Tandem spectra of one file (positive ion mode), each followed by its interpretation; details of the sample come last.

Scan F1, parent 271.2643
{"ms2": [[55.0553, 0.117, "C4H7+"], [57.0710, 0.504, "C4H9+"], [69.0708, 0.209, "C5H9+"], [71.0865, 0.292, "C5H11+"], [81.0707, 0.095, "C6H9+ (C11H26O2 lost)"], [83.0864, 0.232, "C6H11+ (C11H24O2 lost)"], [85.1020, 0.182, "C6H13+ (C11H22O2 lost)"], [89.0605, 0.073], [95.0861, 0.108, "C7H11+ (C10H24O2 lost)"], [97.1019, 0.140, "C7H13+ (C10H22O2 lost)"], [103.0760, 0.439, "C5H11O2+ (C12H24 lost)"], [117.0915, 0.233, "C6H13O2+ (C11H22 lost)"], [257.0929, 0.075], [271.2633, 1.000, "precursor"]]}
Assignment: Likely formula C17H34O2 ([M+H]+, ion C17H35O2+). Class: Fatty Acyls. (p = 0.99). Observed at 36.8 min.
Ranked candidates for C17H34O2 [M+H]+: Methyl hexadecanoate, CCCCCCCCCCCCCCCC(=O)OC (38%) | other (62%)

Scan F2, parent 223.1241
{"ms2": [[168.0809, 0.218, "C12H10N+ (C3H5N lost)"], [182.0965, 0.061, "C13H12N+ (C2H3N lost)"], [183.1044, 0.952, "C13H13N+•"], [196.1122, 1.000, "C14H14N+ (HCN lost)"], [223.1230, 0.370, "precursor"]]}
Assignment: The ion is C15H15N2+. (p = 1.00). Observed at 36.9 min.

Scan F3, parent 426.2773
{"ms2": [[161.0712, 0.068, "C9H9N2O+"], [175.0867, 0.775, "C10H11N2O+"], [177.0657, 0.178, "C9H9N2O2+"], [234.1853, 0.349, "C15H24NO+ (C10H12N2O2 lost)"], [248.1999, 0.077], [349.2513, 0.065, "C20H33N2O3+ (C5H3N lost)"], [365.2573, 0.066], [366.2536, 0.065, "C23H32N3O+ (C2H4O2 lost)"], [380.2696, 0.988, "C24H34N3O+ (CH2O2 lost)"], [381.2539, 0.363, "C24H33N2O2+ (CH3NO lost)"], [391.2388, 0.105, "C25H31N2O2+ (H2O + NH3 lost)"], [408.2648, 0.739, "C25H34N3O2+ (H2O lost)"], [409.2487, 1.000, "C25H33N2O3+ (NH3 lost)"], [426.2812, 0.107, "precursor"]]}
Assignment: The ion is C25H36N3O3+. (p = 1.00). Observed at 36.9 min.

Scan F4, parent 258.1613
{"ms2": [[168.0809, 0.047, "C12H10N+ (C3H10N2O lost)"], [183.1044, 0.503, "C13H13N+•"], [196.1122, 1.000, "C14H14N+ (CH6N2O lost)"], [223.1230, 0.718, "C15H15N2+ (H2O + NH3 lost)"]]}
Assignment: Best formula C15H19N3O as [M+H]+; not identified further. Observed at 36.9 min.

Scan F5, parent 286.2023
{"ms2": [[99.0812, 0.281, "C6H11O+ (C9H17NO3 lost)"], [100.0400, 0.194, "C4H6NO2+ (C11H22O2 lost)"], [111.0445, 0.250, "C6H7O2+ (C9H21NO2 lost)"], [127.0393, 0.751, "C6H7O3+ (C9H21NO lost)"], [136.0758, 0.265, "C8H10NO+ (C7H18O3 lost)"], [139.1119, 0.229, "C9H15O+ (C6H13NO3 lost)"], [153.1274, 1.000, "C10H17O+ (C5H11NO3 lost)"], [223.1694, 0.240, "C14H23O2+ (CH5NO2 lost)"], [232.1700, 0.624, "C15H22NO+ (3 H2O lost)"], [233.1535, 0.386, "C15H21O2+ (2 H2O + NH3 lost)"], [250.1802, 0.558, "C15H24NO2+ (2 H2O lost)"], [251.1643, 0.434, "C15H23O3+ (H2O + NH3 lost)"], [268.1911, 0.450, "C15H26NO3+ (H2O lost)"], [286.2010, 0.331, "precursor"]]}
Assignment: The ion is C15H28NO4+. (p = 1.00). Observed at 36.9 min.

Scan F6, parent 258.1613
{"ms2": [[168.0809, 0.053, "C12H10N+ (C3H10N2O lost)"], [183.1044, 0.504, "C13H13N+•"], [196.1123, 1.000, "C14H14N+ (CH6N2O lost)"], [223.1230, 0.714, "C15H15N2+ (H2O + NH3 lost)"]]}
Assignment: Best formula C15H19N3O as [M+H]+; not identified further. Observed at 36.9 min.

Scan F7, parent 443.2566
{"ms2": [[95.0862, 0.041, "C7H11+"], [175.0867, 1.000, "C10H11N2O+"], [203.0823, 0.094, "C11H11N2O2+"], [223.1699, 0.104, "C14H23O2+"], [425.2464, 0.079, "C25H33N2O4+ (H2O lost)"], [443.2540, 0.382, "precursor"]]}
Assignment: Ion formula probably C25H35N2O5+. (p = 0.85). Observed at 36.9 min.

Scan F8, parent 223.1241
{"ms2": [[168.0809, 0.220, "C12H10N+ (C3H5N lost)"], [182.0965, 0.062, "C13H12N+ (C2H3N lost)"], [183.1044, 0.944, "C13H13N+•"], [196.1122, 1.000, "C14H14N+ (HCN lost)"], [223.1230, 0.374, "precursor"]]}
Assignment: The ion is C15H15N2+. (p = 1.00). Observed at 36.9 min.

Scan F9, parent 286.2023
{"ms2": [[85.0656, 0.214, "C5H9O+"], [99.0809, 0.250, "C6H11O+ (C9H17NO3 lost)"], [111.0444, 0.280, "C6H7O2+ (C9H21NO2 lost)"], [127.0393, 0.824, "C6H7O3+ (C9H21NO lost)"], [136.0757, 0.184, "C8H10NO+ (C7H18O3 lost)"], [153.1275, 1.000, "C10H17O+ (C5H11NO3 lost)"], [205.1593, 0.173, "C14H21O+ (CH7NO3 lost)"], [223.1696, 0.203, "C14H23O2+ (CH5NO2 lost)"], [232.1696, 0.597, "C15H22NO+ (3 H2O lost)"], [233.1541, 0.357, "C15H21O2+ (2 H2O + NH3 lost)"], [250.1801, 0.534, "C15H24NO2+ (2 H2O lost)"], [251.1638, 0.419, "C15H23O3+ (H2O + NH3 lost)"], [268.1906, 0.430, "C15H26NO3+ (H2O lost)"], [286.2012, 0.317, "precursor"]]}
Assignment: The ion is C15H28NO4+. (p = 1.00). Observed at 36.9 min.

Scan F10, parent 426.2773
{"ms2": [[161.0711, 0.080, "C9H9N2O+"], [175.0868, 0.787, "C10H11N2O+"], [177.0659, 0.167, "C9H9N2O2+"], [234.1854, 0.343, "C15H24NO+ (C10H12N2O2 lost)"], [248.2007, 0.095, "C16H26NO+ (C9H10N2O2 lost)"], [349.2516, 0.102], [365.2578, 0.051, "C24H33N2O+ (CH3NO2 lost)"], [366.2545, 0.059, "C23H32N3O+ (C2H4O2 lost)"], [380.2697, 1.000, "C24H34N3O+ (CH2O2 lost)"], [381.2542, 0.340, "C24H33N2O2+ (CH3NO lost)"], [391.2381, 0.104, "C25H31N2O2+ (H2O + NH3 lost)"], [408.2649, 0.780, "C25H34N3O2+ (H2O lost)"], [409.2488, 0.995, "C25H33N2O3+ (NH3 lost)"], [426.2796, 0.106, "precursor"]]}
Assignment: The ion is C25H36N3O3+. (p = 1.00). Observed at 36.9 min.

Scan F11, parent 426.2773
{"ms2": [[161.0720, 0.050, "C9H9N2O+"], [175.0867, 0.782, "C10H11N2O+"], [177.0661, 0.160, "C9H9N2O2+"], [234.1853, 0.308, "C15H24NO+ (C10H12N2O2 lost)"], [248.2011, 0.073, "C16H26NO+ (C9H10N2O2 lost)"], [349.2496, 0.081, "C20H33N2O3+ (C5H3N lost)"], [366.2543, 0.073, "C23H32N3O+ (C2H4O2 lost)"], [380.2696, 1.000, "C24H34N3O+ (CH2O2 lost)"], [381.2544, 0.357, "C24H33N2O2+ (CH3NO lost)"], [391.2368, 0.090], [394.2500, 0.058, "C24H32N3O2+ (CH4O lost)"], [408.2654, 0.681, "C25H34N3O2+ (H2O lost)"], [409.2489, 0.967, "C25H33N2O3+ (NH3 lost)"], [426.2809, 0.110, "precursor"]]}
Assignment: The ion is C25H36N3O3+. (p = 1.00). Observed at 36.8 min.

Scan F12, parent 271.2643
{"ms2": [[55.0553, 0.083, "C4H7+"], [57.0710, 0.535, "C4H9+"], [69.0709, 0.185, "C5H9+"], [71.0865, 0.269, "C5H11+"], [81.0708, 0.090, "C6H9+ (C11H26O2 lost)"], [83.0863, 0.203, "C6H11+ (C11H24O2 lost)"], [85.1020, 0.164, "C6H13+ (C11H22O2 lost)"], [95.0863, 0.091, "C7H11+ (C10H24O2 lost)"], [97.1019, 0.098, "C7H13+ (C10H22O2 lost)"], [103.0760, 0.357, "C5H11O2+ (C12H24 lost)"], [117.0916, 0.212, "C6H13O2+ (C11H22 lost)"], [131.1070, 0.070, "C7H15O2+ (C10H20 lost)"], [257.0926, 0.075], [271.2632, 1.000, "precursor"]]}
Assignment: Likely formula C17H34O2 ([M+H]+, ion C17H35O2+). (p = 0.99). Observed at 36.9 min.
Ranked candidates for C17H34O2 [M+H]+: Methyl hexadecanoate, CCCCCCCCCCCCCCCC(=O)OC (38%) | other (62%)

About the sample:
Organism or sample type: Streptomyces coelicolor
Instrument: Diones UltiMate 3000
Preparation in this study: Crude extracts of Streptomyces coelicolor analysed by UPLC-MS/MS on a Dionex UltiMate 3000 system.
Data set: Streptomyces data August 2019
Keywords: Streptomyces
